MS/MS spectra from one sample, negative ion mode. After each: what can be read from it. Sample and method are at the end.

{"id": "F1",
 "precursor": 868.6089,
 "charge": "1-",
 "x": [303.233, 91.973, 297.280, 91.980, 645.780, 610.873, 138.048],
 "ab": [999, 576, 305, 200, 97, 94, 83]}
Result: Ion C48H87NO10P-, likely [M+HCOO]- of C47H86NO8P; structure open. Likely class: Glycerophospholipids. tR 11.6 min. CE 27.5.
Annotated peaks: m/z 303.233 C20H31O2-; m/z 297.280 C19H37O2-

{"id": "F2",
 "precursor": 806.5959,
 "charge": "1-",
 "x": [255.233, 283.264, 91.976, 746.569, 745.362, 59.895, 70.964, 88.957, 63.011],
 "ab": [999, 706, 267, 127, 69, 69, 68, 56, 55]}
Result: Fragments are those of a phosphatidylcholine. Mass fits PC 16:0_18:0, C42H84NO8P, as [M+HCOO]-. The spectrum gives chain length, not branching or attachment site. tR 12.6 min. CE 27.5.
Annotated peaks: m/z 746.569 C41H81NO8P- (C2H4O2 lost); m/z 283.264 C18H35O2-; m/z 255.233 C16H31O2-

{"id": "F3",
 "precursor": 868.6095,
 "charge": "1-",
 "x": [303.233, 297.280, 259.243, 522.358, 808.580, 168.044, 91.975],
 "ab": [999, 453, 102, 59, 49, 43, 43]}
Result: Head-group and chain ions give phosphatidylcholine: PC 19:0_20:4, C47H86NO8P, [M+HCOO]-. Double-bond positions are not determined. tR 12.1 min. CE 27.5.
Annotated peaks: m/z 522.358 C26H53NO7P-; m/z 303.233 C20H31O2-; m/z 297.280 C19H37O2-; m/z 259.243 C19H31-; m/z 168.044 C4H11NO4P-

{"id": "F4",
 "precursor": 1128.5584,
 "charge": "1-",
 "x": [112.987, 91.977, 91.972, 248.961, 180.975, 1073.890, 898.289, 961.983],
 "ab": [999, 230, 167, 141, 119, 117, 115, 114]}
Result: Not annotated. tR 11.8 min. CE 27.5.

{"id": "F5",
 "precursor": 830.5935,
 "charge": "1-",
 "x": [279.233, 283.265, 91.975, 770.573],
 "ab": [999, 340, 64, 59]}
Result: Fragments are those of a phosphatidylcholine. Mass fits PC 18:0_18:2, C44H84NO8P, as [M+HCOO]-. Chain lengths come from the fragments; sn-positions and double-bond positions are open. tR 11.2 min. CE 27.5.
Annotated peaks: m/z 770.573 C43H81NO8P- (C2H4O2 lost); m/z 283.265 C18H35O2-; m/z 279.233 C18H31O2-

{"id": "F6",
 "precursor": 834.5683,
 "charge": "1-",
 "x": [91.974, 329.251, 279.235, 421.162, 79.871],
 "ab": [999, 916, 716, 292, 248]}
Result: No confident match or formula. tR 12.4 min. CE 27.5.

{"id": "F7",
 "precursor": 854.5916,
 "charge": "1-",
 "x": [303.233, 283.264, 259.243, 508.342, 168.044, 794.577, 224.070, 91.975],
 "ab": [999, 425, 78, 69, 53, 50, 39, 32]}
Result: Level 3: PC 18:0_20:4 | C46H84NO8P | [M+HCOO]-. Chain lengths come from the fragments; sn-positions and double-bond positions are open. tR 11.3 min. CE 27.5.
Annotated peaks: m/z 794.577 C45H81NO8P- (C2H4O2 lost); m/z 508.342 C25H51NO7P-; m/z 303.233 C20H31O2-; m/z 283.264 C18H35O2-; m/z 259.243 C19H31-; m/z 168.044 C4H11NO4P-

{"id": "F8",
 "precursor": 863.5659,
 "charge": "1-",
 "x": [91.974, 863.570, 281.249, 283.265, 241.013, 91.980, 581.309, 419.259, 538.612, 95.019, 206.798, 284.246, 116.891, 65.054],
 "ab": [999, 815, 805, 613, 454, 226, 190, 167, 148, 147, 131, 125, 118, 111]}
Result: PI 18:0_18:1, C45H85O13P, [M-H]-; phosphatidylinositol by its class-specific fragments. Chain lengths come from the fragments; sn-positions and double-bond positions are open. tR 11.5 min. CE 27.5.
Annotated peaks: m/z 863.570 C45H84O13P- (precursor); m/z 581.309 C27H50O11P-; m/z 283.265 C18H35O2-; m/z 281.249 C18H33O2-; m/z 241.013 C6H10O8P-

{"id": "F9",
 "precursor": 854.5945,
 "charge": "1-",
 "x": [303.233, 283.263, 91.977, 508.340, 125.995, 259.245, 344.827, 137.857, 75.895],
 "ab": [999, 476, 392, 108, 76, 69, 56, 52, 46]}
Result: The ion is C47H85NO10P-. Likely class: Glycerophospholipids. tR 12.1 min. CE 27.5.
Annotated peaks: m/z 508.340 C25H51NO7P-; m/z 303.233 C20H31O2-; m/z 283.263 C18H35O2-; m/z 259.245 C19H31-

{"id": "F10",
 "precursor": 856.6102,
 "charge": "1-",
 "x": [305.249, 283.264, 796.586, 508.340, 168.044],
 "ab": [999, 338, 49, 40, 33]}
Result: Head-group and chain ions give phosphatidylcholine: PC 18:0_20:3, C46H86NO8P, [M+HCOO]-. Double-bond positions are not determined. tR 12.1 min. CE 27.5.
Annotated peaks: m/z 796.586 C45H83NO8P- (C2H4O2 lost); m/z 305.249 C20H33O2-; m/z 283.264 C18H35O2-

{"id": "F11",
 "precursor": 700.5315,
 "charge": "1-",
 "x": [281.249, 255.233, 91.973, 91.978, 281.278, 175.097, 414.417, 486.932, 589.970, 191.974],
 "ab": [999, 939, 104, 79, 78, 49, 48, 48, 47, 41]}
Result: Ion C39H75NO7P-, likely [M-H]- of C39H76NO7P; structure open. Likely class: Glycerophospholipids. tR 12.2 min. CE 27.5.
Annotated peaks: m/z 281.249 C18H33O2-; m/z 255.233 C16H31O2-

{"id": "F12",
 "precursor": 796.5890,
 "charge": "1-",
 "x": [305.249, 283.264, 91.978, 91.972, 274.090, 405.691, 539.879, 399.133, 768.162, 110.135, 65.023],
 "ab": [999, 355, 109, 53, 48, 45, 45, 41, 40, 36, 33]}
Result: Ion C45H83NO8P-, likely [M-H]- of C45H84NO8P; structure open. Likely class: Glycerophospholipids. tR 12.1 min. CE 27.5.
Annotated peaks: m/z 305.249 C20H33O2-; m/z 283.264 C18H35O2-; m/z 274.090 C18H12NO2-
Ranked candidates for C45H84NO8P [M-H]-: CCCCCCCCC=CCC=CCC=CCCCC(=O)OC(COC(=O)CCCCCCCCCCCCCCCCC)COP(=O)(O)OCCN(C)C 0.22; CCCCCCCCC=CCC=CCC=CCCCC(=O)OCC(COP(=O)(O)OCCN(C)C)OC(=O)CCCCCCCCCCCCCCCCC 0.06; something else 0.72

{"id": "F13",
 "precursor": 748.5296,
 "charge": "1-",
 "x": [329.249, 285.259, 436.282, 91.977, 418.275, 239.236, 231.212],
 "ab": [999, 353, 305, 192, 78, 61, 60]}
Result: Ion C43H75NO7P-, likely [M-H]- of C43H76NO7P; structure open. Likely class: Glycerophospholipids. tR 11.0 min. CE 27.5.
Annotated peaks: m/z 436.282 C21H43NO6P-; m/z 418.275 C21H41NO5P-; m/z 329.249 C22H33O2-; m/z 285.259 C21H33-; m/z 231.212 C17H27-

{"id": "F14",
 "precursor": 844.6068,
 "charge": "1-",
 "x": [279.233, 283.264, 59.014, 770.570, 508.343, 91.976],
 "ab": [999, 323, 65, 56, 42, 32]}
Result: PC 18:0_18:2, C44H84NO8P, [M+CH3COO]-; phosphatidylcholine by its class-specific fragments. tR 11.2 min. CE 27.5.
Annotated peaks: m/z 770.570 C43H81NO8P- (C3H6O2 lost); m/z 508.343 C25H51NO7P-; m/z 283.264 C18H35O2-; m/z 279.233 C18H31O2-; m/z 59.014 C2H3O2-

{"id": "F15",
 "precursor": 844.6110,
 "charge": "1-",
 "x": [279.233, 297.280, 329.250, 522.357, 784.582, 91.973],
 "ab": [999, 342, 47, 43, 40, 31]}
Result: PC 18:2_19:0, C45H86NO8P, [M+HCOO]-; phosphatidylcholine by its class-specific fragments. tR 12.7 min. CE 27.5.
Annotated peaks: m/z 522.357 C26H53NO7P-; m/z 329.250 C22H33O2-; m/z 297.280 C19H37O2-; m/z 279.233 C18H31O2-

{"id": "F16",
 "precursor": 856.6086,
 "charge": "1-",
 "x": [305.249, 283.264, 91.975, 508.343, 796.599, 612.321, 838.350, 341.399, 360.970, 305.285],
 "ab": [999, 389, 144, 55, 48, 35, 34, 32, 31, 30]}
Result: Ion C47H87NO10P-, likely [M+HCOO]- of C46H86NO8P; structure open. Likely class: Glycerophospholipids. tR 12.5 min. CE 27.5.
Annotated peaks: m/z 508.343 C25H51NO7P-; m/z 305.249 C20H33O2-; m/z 283.264 C18H35O2-

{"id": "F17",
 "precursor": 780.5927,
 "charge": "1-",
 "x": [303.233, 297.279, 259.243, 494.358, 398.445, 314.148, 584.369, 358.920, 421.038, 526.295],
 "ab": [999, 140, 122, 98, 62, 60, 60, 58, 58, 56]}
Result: Ion C45H83NO7P-, likely [M-H]- of C45H84NO7P; structure open. Likely class: Glycerophospholipids. tR 12.5 min. CE 27.5.
Annotated peaks: m/z 526.295 C27H45NO7P-; m/z 303.233 C20H31O2-; m/z 297.279 C19H37O2-; m/z 259.243 C19H31-

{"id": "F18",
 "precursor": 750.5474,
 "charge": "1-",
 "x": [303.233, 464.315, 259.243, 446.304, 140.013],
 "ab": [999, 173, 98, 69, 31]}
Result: Ion C43H77NO7P-, likely [M-H]- of C43H78NO7P; structure open. Likely class: Glycerophospholipids. tR 12.4 min. CE 27.5.
Annotated peaks: m/z 464.315 C23H47NO6P-; m/z 446.304 C23H45NO5P-; m/z 303.233 C20H31O2-; m/z 259.243 C19H31-

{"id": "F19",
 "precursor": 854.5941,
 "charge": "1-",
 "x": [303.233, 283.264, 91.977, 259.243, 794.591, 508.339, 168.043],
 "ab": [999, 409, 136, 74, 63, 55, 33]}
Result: [M+HCOO]- of PC 38:4, C46H84NO8P. tR 11.7 min. CE 27.5.
Annotated peaks: m/z 508.339 C25H51NO7P-; m/z 303.233 C20H31O2-; m/z 283.264 C18H35O2-; m/z 259.243 C19H31-

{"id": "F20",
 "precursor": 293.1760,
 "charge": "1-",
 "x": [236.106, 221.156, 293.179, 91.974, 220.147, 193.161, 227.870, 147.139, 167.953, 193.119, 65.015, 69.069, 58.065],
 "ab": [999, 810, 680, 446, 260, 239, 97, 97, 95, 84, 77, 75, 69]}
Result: Ion C17H25O4-, likely [M-H]- of C17H26O4; structure open. tR 12.5 min. CE 27.5.
Annotated peaks: m/z 293.179 C17H25O4- (precursor); m/z 236.106 C13H16O4-•; m/z 221.156 C14H21O2- (C3H4O2 lost); m/z 220.147 C14H20O2-•; m/z 193.161 C13H21O- (C4H4O3 lost); m/z 147.139 C8H19O2- (C9H6O2 lost)
Ranked candidates for C17H26O4 [M-H]-: CC(C)(C)C1=CC(O)(CCC(=O)O)C=C(C(C)(C)C)C1=O 0.05; CCOC(=O)C1=CC(O)(C(C)(C)C)C(=O)C(C(C)(C)C)=C1 0.04; CCOC(=O)c1cc(O)c(C(C)(C)C)c(C(C)(C)C)c1O (in silico) 0.04; something else 0.87

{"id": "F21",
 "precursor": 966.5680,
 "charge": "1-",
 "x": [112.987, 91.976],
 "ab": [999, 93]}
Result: Unknown. tR 11.5 min. CE 27.5.

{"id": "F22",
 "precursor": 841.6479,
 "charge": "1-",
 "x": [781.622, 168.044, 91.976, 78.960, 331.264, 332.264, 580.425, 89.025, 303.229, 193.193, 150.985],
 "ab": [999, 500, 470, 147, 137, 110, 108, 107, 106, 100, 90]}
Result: The ion is C47H90N2O8P-. Likely class: Sphingolipids. tR 12.0 min. CE 27.5.
Annotated peaks: m/z 781.622 C45H86N2O6P- (C2H4O2 lost); m/z 331.264 C22H35O2-; m/z 303.229 C15H31N2O4-; m/z 168.044 C4H11NO4P-; m/z 89.025 C3H5O3-; m/z 78.960 O3P-

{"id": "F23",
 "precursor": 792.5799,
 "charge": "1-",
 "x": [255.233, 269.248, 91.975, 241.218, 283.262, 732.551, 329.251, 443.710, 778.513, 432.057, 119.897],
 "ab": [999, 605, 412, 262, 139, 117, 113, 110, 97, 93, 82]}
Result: Level 3: PC 16:0_17:0 | C41H82NO8P | [M+HCOO]-. tR 11.7 min. CE 27.5.
Annotated peaks: m/z 329.251 C22H33O2-; m/z 269.248 C17H33O2-; m/z 255.233 C16H31O2-; m/z 241.218 C15H29O2-

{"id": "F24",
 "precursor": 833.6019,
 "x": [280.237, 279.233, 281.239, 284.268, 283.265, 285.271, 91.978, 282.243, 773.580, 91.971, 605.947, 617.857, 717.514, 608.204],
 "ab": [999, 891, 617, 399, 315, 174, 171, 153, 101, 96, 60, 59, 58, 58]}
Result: Not annotated. tR 11.5 min. CE 27.5.

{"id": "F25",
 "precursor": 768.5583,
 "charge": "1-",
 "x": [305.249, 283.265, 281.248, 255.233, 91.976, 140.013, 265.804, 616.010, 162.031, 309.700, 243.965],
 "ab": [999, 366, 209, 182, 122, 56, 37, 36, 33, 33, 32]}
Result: Fragments are those of a phosphatidylethanolamine. Mass fits PE 18:0_20:3, C43H80NO8P, as [M-H]-. Double-bond positions are not determined. tR 12.2 min. CE 27.5.
Annotated peaks: m/z 305.249 C20H33O2-; m/z 283.265 C18H35O2-; m/z 281.248 C18H33O2-; m/z 255.233 C16H31O2-; m/z 140.013 C2H7NO4P-

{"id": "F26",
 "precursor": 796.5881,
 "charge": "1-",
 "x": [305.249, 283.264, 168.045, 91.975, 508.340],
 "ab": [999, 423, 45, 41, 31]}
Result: Ion C45H83NO8P-, likely [M-H]- of C45H84NO8P; structure open. Likely class: Glycerophospholipids. tR 11.8 min. CE 27.5.
Annotated peaks: m/z 305.249 C20H33O2-; m/z 283.264 C18H35O2-; m/z 168.045 C4H11NO4P-
Ranked candidates for C45H84NO8P [M-H]-: CCCCCCCCC=CCC=CCC=CCCCC(=O)OC(COC(=O)CCCCCCCCCCCCCCCCC)COP(=O)(O)OCCN(C)C 0.22; CCCCCCCCC=CCC=CCC=CCCCC(=O)OCC(COP(=O)(O)OCCN(C)C)OC(=O)CCCCCCCCCCCCCCCCC 0.06; something else 0.72

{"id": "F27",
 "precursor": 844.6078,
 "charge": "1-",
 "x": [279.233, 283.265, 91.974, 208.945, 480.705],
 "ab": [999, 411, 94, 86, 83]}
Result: The ion is C46H87NO10P-. Likely class: Glycerophospholipids. tR 11.5 min. CE 27.5.
Annotated peaks: m/z 283.265 C18H35O2-; m/z 279.233 C18H31O2-

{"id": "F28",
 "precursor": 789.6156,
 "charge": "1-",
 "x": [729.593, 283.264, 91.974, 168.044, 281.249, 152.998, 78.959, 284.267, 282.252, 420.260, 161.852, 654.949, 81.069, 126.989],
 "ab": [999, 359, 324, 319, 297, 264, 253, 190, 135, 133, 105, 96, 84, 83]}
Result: sphingomyelin; SM 37:1;O2; C42H85N2O6P; [M+HCOO]-. tR 11.7 min. CE 27.5.
Annotated peaks: m/z 729.593 C41H82N2O6P- (C2H4O2 lost); m/z 283.264 C18H35O2-; m/z 281.249 C18H33O2-; m/z 168.044 C4H11NO4P-; m/z 78.959 O3P-

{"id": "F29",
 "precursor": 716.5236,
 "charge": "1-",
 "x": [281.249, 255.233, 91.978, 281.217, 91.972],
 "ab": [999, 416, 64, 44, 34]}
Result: Level 3: PE 16:0_18:1 | C39H76NO8P | [M-H]-. Chain lengths come from the fragments; sn-positions and double-bond positions are open. tR 11.2 min. CE 27.5.
Annotated peaks: m/z 281.249 C18H33O2-; m/z 255.233 C16H31O2-

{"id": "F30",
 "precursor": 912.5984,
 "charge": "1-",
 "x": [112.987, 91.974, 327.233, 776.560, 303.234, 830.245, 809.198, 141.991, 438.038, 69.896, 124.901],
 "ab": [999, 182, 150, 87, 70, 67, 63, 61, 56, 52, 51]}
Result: The ion is C47H88NNaO12P-. Another ion of the same compound would help confirm this. tR 12.4 min. CE 27.5.
Annotated peaks: m/z 112.987 C2H2NaO4-

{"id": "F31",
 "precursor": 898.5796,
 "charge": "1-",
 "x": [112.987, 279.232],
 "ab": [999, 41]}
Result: The ion is C46H86NNaO12P-. Another ion of the same compound would help confirm this. tR 11.2 min. CE 27.5.
Annotated peaks: m/z 112.987 C2H2NaO4-

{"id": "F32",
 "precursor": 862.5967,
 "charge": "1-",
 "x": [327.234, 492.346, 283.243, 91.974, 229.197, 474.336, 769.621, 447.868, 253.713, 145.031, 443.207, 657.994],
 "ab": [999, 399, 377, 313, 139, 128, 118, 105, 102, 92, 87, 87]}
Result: [M+HCOO]- of PC O-40:7, C48H84NO7P. tR 11.4 min. CE 27.5.
Annotated peaks: m/z 492.346 C25H51NO6P-; m/z 474.336 C25H49NO5P-; m/z 283.243 C21H31-; m/z 229.197 C17H25-

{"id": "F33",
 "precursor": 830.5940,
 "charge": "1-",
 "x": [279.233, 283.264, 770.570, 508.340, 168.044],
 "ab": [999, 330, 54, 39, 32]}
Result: PC 18:0_18:2, C44H84NO8P, [M+HCOO]-; phosphatidylcholine by its class-specific fragments. Chain lengths come from the fragments; sn-positions and double-bond positions are open. tR 11.6 min. CE 27.5.
Annotated peaks: m/z 770.570 C43H81NO8P- (C2H4O2 lost); m/z 283.264 C18H35O2-; m/z 279.233 C18H31O2-

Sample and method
Sample origin: Mus musculus
MS platform: Thermo Q Exactive Orbitrap
Study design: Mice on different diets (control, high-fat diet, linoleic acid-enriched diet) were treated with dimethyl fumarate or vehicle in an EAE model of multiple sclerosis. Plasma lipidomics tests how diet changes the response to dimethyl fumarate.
Sample: treatment: dimethyl fumarate; material: blood plasma; medium: control diet; chromatography: Reversed phase; Thermo Acclaim C30 (150 x 2.1mm,3um); diet: ctrl
Title: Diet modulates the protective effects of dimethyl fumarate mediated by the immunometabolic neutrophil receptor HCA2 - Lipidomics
